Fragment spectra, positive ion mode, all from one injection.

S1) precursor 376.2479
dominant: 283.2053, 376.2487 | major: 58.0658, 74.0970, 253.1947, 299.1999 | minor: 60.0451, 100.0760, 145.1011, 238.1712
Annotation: Ion formula C22H34NO4+; adduct and structure open. Eluted at 3.0 min.
Assigned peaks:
- m/z 58.0658 C3H8N+
- m/z 60.0451 C2H6NO+
- m/z 74.0970 C4H12N+
- m/z 100.0760 C5H10NO+
- m/z 238.1712 C18H22+•
- m/z 253.1947 C19H25+ (loss of C3H9NO4)
- m/z 283.2053 C20H27O+ (loss of C2H7NO3)
- m/z 376.2487 C22H34NO4+ precursor

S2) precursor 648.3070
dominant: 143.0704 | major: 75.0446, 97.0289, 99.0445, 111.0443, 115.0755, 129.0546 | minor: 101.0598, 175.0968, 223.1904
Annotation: Ion C26H50NO17+, likely [M+NH4]+ of C26H46O17; structure open. Class: Organooxygen compounds. Eluted at 2.8 min.
Assigned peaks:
- m/z 75.0446 C3H7O2+
- m/z 97.0289 C5H5O2+
- m/z 99.0445 C5H7O2+
- m/z 101.0598 C5H9O2+
- m/z 111.0443 C6H7O2+
- m/z 115.0755 C6H11O2+
- m/z 129.0546 C6H9O3+
- m/z 143.0704 C7H11O3+
- m/z 175.0968 C8H15O4+

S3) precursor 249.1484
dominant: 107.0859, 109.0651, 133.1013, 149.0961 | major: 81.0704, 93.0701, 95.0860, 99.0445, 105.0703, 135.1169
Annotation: The ion is best explained as C15H21O3+. Eluted at 3.0 min.
Assigned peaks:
- m/z 81.0704 C6H9+ (loss of C9H12O3)
- m/z 93.0701 C7H9+ (loss of C8H12O3)
- m/z 95.0860 C7H11+ (loss of C8H10O3)
- m/z 99.0445 C5H7O2+ (loss of C10H14O)
- m/z 105.0703 C8H9+ (loss of C7H12O3)
- m/z 107.0859 C8H11+ (loss of C7H10O3)
- m/z 109.0651 C7H9O+ (loss of C8H12O2)
- m/z 149.0961 C10H13O+ (loss of C5H8O2)

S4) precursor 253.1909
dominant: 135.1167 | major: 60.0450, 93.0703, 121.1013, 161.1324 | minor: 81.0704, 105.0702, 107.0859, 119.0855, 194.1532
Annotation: Ion formula C14H25N2O2+; adduct and structure open. Another ion of the same compound would help confirm this. Eluted at 3.0 min.
Assigned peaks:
- m/z 60.0450 C2H6NO+ (loss of C12H19NO)
- m/z 81.0704 C6H9+ (loss of C8H16N2O2)
- m/z 93.0703 C7H9+ (loss of C7H16N2O2)
- m/z 105.0702 C8H9+ (loss of C6H16N2O2)
- m/z 107.0859 C8H11+ (loss of C6H14N2O2)
- m/z 119.0855 C9H11+ (loss of C5H14N2O2)
- m/z 161.1324 C12H17+ (loss of C2H8N2O2)
- m/z 194.1532 C12H20NO+ (loss of C2H5NO)

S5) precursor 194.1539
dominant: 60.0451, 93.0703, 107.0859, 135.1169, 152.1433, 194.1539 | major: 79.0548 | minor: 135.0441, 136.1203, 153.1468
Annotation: Ion formula C12H20NO+; adduct and structure open. Eluted at 2.9 min.
Assigned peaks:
- m/z 60.0451 C2H6NO+ (loss of C10H14)
- m/z 79.0548 C6H7+ (loss of C6H13NO)
- m/z 93.0703 C7H9+ (loss of C5H11NO)
- m/z 107.0859 C8H11+ (loss of C4H9NO)
- m/z 152.1433 C10H18N+ (loss of C2H2O)
- m/z 194.1539 C12H20NO+ precursor

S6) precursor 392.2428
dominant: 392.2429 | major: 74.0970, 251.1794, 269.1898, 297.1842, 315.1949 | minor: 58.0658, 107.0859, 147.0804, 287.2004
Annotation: Ion formula C22H34NO5+; adduct and structure open. Class: Prenol lipids. Eluted at 2.8 min.
Assigned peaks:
- m/z 107.0859 C8H11+
- m/z 147.0804 C10H11O+
- m/z 251.1794 C19H23+ (loss of C3H11NO5)
- m/z 269.1898 C19H25O+ (loss of C3H9NO4)
- m/z 287.2004 C19H27O2+ (loss of C3H7NO3)
- m/z 315.1949 C20H27O3+ (loss of C2H7NO2)
- m/z 392.2429 C22H34NO5+ precursor

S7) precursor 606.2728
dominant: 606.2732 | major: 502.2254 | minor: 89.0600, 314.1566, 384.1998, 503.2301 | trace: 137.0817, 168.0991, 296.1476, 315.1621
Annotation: Unassigned. Eluted at 2.8 min.

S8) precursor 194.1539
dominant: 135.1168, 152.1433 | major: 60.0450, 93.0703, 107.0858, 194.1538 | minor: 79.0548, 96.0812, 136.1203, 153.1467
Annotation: Ion formula C12H20NO+; adduct and structure open. Eluted at 3.0 min.
Assigned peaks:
- m/z 60.0450 C2H6NO+ (loss of C10H14)
- m/z 79.0548 C6H7+ (loss of C6H13NO)
- m/z 93.0703 C7H9+ (loss of C5H11NO)
- m/z 96.0812 C6H10N+ (loss of C6H10O)
- m/z 107.0858 C8H11+ (loss of C4H9NO)
- m/z 152.1433 C10H18N+ (loss of C2H2O)
- m/z 194.1538 C12H20NO+ precursor

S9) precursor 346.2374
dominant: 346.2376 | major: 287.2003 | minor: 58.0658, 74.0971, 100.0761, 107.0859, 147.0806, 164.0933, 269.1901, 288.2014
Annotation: Ion formula C21H32NO3+; adduct and structure open. Eluted at 3.0 min.
Assigned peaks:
- m/z 58.0658 C3H8N+
- m/z 74.0971 C4H12N+
- m/z 100.0761 C5H10NO+
- m/z 107.0859 C8H11+
- m/z 147.0806 C10H11O+ (loss of C11H21NO2)
- m/z 269.1901 C19H25O+ (loss of C2H7NO2)
- m/z 287.2003 C19H27O2+ (loss of C2H5NO)
- m/z 346.2376 C21H32NO3+ precursor

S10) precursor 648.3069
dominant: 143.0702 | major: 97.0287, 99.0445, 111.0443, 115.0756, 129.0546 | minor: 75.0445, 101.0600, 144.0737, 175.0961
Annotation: Ion C26H50NO17+, likely [M+NH4]+ of C26H46O17; structure open. Class: Organooxygen compounds. Eluted at 2.9 min.
Assigned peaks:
- m/z 75.0445 C3H7O2+
- m/z 97.0287 C5H5O2+
- m/z 99.0445 C5H7O2+
- m/z 101.0600 C5H9O2+
- m/z 111.0443 C6H7O2+
- m/z 115.0756 C6H11O2+
- m/z 129.0546 C6H9O3+
- m/z 143.0702 C7H11O3+
- m/z 175.0961 C8H15O4+

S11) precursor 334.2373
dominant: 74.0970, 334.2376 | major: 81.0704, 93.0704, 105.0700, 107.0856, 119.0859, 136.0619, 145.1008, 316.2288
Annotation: Ion formula C20H32NO3+; adduct and structure open. Eluted at 3.0 min.
Assigned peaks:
- m/z 74.0970 C4H12N+
- m/z 81.0704 C6H9+
- m/z 93.0704 C7H9+
- m/z 105.0700 C8H9+
- m/z 107.0856 C8H11+
- m/z 119.0859 C9H11+
- m/z 334.2376 C20H32NO3+ precursor

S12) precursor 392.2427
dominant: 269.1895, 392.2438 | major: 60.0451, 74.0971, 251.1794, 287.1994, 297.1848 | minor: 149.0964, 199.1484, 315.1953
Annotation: Ion formula C22H34NO5+; adduct and structure open. Class: Prenol lipids. Eluted at 2.9 min.
Assigned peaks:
- m/z 149.0964 C10H13O+
- m/z 199.1484 C15H19+ (loss of C7H15NO5)
- m/z 251.1794 C19H23+ (loss of C3H11NO5)
- m/z 269.1895 C19H25O+ (loss of C3H9NO4)
- m/z 297.1848 C20H25O2+ (loss of C2H9NO3)
- m/z 315.1953 C20H27O3+ (loss of C2H7NO2)
- m/z 392.2438 C22H34NO5+ precursor

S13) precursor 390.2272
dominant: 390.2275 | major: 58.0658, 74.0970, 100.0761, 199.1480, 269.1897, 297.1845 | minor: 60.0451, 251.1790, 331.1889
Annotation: Ion formula C22H32NO5+; adduct and structure open. Eluted at 3.0 min.
Assigned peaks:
- m/z 58.0658 C3H8N+
- m/z 60.0451 C2H6NO+
- m/z 74.0970 C4H12N+
- m/z 100.0761 C5H10NO+
- m/z 199.1480 C15H19+ (loss of C7H13NO5)
- m/z 251.1790 C19H23+ (loss of C3H9NO5)
- m/z 269.1897 C19H25O+ (loss of C3H7NO4)
- m/z 297.1845 C20H25O2+ (loss of C2H7NO3)
- m/z 390.2275 C22H32NO5+ precursor

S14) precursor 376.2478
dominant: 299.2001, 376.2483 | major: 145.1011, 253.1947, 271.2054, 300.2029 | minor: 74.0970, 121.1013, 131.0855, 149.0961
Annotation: Ion formula C22H34NO4+; adduct and structure open. Class: Prenol lipids. Eluted at 2.9 min.
Assigned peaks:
- m/z 149.0961 C10H13O+
- m/z 253.1947 C19H25+ (loss of C3H9NO4)
- m/z 271.2054 C19H27O+ (loss of C3H7NO3)
- m/z 299.2001 C20H27O2+ (loss of C2H7NO2)
- m/z 376.2483 C22H34NO4+ precursor

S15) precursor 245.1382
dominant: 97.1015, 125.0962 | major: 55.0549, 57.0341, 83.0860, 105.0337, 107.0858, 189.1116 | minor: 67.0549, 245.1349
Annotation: Ion formula C12H21O5+; adduct and structure open. Eluted at 3.0 min.
Assigned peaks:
- m/z 55.0549 C4H7+ (loss of C8H14O5)
- m/z 57.0341 C3H5O+ (loss of C9H16O4)
- m/z 67.0549 C5H7+ (loss of C7H14O5)
- m/z 83.0860 C6H11+ (loss of C6H10O5)
- m/z 97.1015 C7H13+ (loss of C5H8O5)
- m/z 105.0337 C7H5O+ (loss of C5H16O4)
- m/z 107.0858 C8H11+ (loss of C4H10O5)
- m/z 125.0962 C8H13O+ (loss of C4H8O4)
- m/z 189.1116 C9H17O4+ (loss of C3H4O)

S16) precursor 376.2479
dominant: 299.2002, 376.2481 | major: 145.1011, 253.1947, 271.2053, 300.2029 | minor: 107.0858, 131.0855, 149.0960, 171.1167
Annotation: Ion formula C22H34NO4+; adduct and structure open. Class: Prenol lipids. Eluted at 2.8 min.
Assigned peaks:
- m/z 107.0858 C8H11+
- m/z 149.0960 C10H13O+
- m/z 253.1947 C19H25+ (loss of C3H9NO4)
- m/z 271.2053 C19H27O+ (loss of C3H7NO3)
- m/z 299.2002 C20H27O2+ (loss of C2H7NO2)
- m/z 376.2481 C22H34NO4+ precursor

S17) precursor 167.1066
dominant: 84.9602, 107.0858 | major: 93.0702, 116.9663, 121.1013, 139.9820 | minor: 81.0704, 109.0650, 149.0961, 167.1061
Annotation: Ion C10H15O2+, likely [M+H]+ of C10H14O2; structure open. Eluted at 2.8 min.
Assigned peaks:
- m/z 81.0704 C6H9+ (loss of C4H6O2)
- m/z 93.0702 C7H9+ (loss of C3H6O2)
- m/z 107.0858 C8H11+ (loss of C2H4O2)
- m/z 109.0650 C7H9O+ (loss of C3H6O)
- m/z 149.0961 C10H13O+ (loss of H2O)
- m/z 167.1061 C10H15O2+ precursor

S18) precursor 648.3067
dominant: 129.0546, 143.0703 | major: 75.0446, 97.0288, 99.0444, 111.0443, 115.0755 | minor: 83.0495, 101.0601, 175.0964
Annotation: Ion C26H50NO17+, likely [M+NH4]+ of C26H46O17; structure open. Class: Organooxygen compounds. Eluted at 2.7 min.
Assigned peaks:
- m/z 75.0446 C3H7O2+
- m/z 83.0495 C5H7O+
- m/z 97.0288 C5H5O2+
- m/z 99.0444 C5H7O2+
- m/z 101.0601 C5H9O2+
- m/z 111.0443 C6H7O2+
- m/z 115.0755 C6H11O2+
- m/z 129.0546 C6H9O3+
- m/z 143.0703 C7H11O3+
- m/z 175.0964 C8H15O4+

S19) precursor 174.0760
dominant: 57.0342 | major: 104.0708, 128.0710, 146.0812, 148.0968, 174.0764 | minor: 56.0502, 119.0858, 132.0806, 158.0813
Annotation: Ion formula C7H12NO4+; adduct and structure open. Eluted at 3.0 min.
Assigned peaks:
- m/z 56.0502 C3H6N+ (loss of C4H6O4)
- m/z 57.0342 C3H5O+ (loss of C4H7NO3)
- m/z 104.0708 C4H10NO2+ (loss of C3H2O2)
- m/z 128.0710 C6H10NO2+ (loss of CH2O2)
- m/z 146.0812 C6H12NO3+ (loss of CO)
- m/z 174.0764 C7H12NO4+ precursor

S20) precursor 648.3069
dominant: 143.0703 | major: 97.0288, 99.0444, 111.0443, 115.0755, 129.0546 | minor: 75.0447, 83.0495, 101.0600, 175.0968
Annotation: Ion C26H50NO17+, likely [M+NH4]+ of C26H46O17; structure open. Class: Organooxygen compounds. Eluted at 3.0 min.
Assigned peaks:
- m/z 75.0447 C3H7O2+
- m/z 83.0495 C5H7O+
- m/z 97.0288 C5H5O2+
- m/z 99.0444 C5H7O2+
- m/z 101.0600 C5H9O2+
- m/z 111.0443 C6H7O2+
- m/z 115.0755 C6H11O2+
- m/z 129.0546 C6H9O3+
- m/z 143.0703 C7H11O3+
- m/z 175.0968 C8H15O4+

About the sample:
Source given for the study: environmental samples
Instrument: Q Exactive HF
Preparation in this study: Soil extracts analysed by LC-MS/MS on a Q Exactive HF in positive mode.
This injection: setting: forest; method: positive mode LC-MS/MS, Q Exactive HF; material: forest soil
Study: Tuebingen Forest Soil Meta-Metabolome
MassIVE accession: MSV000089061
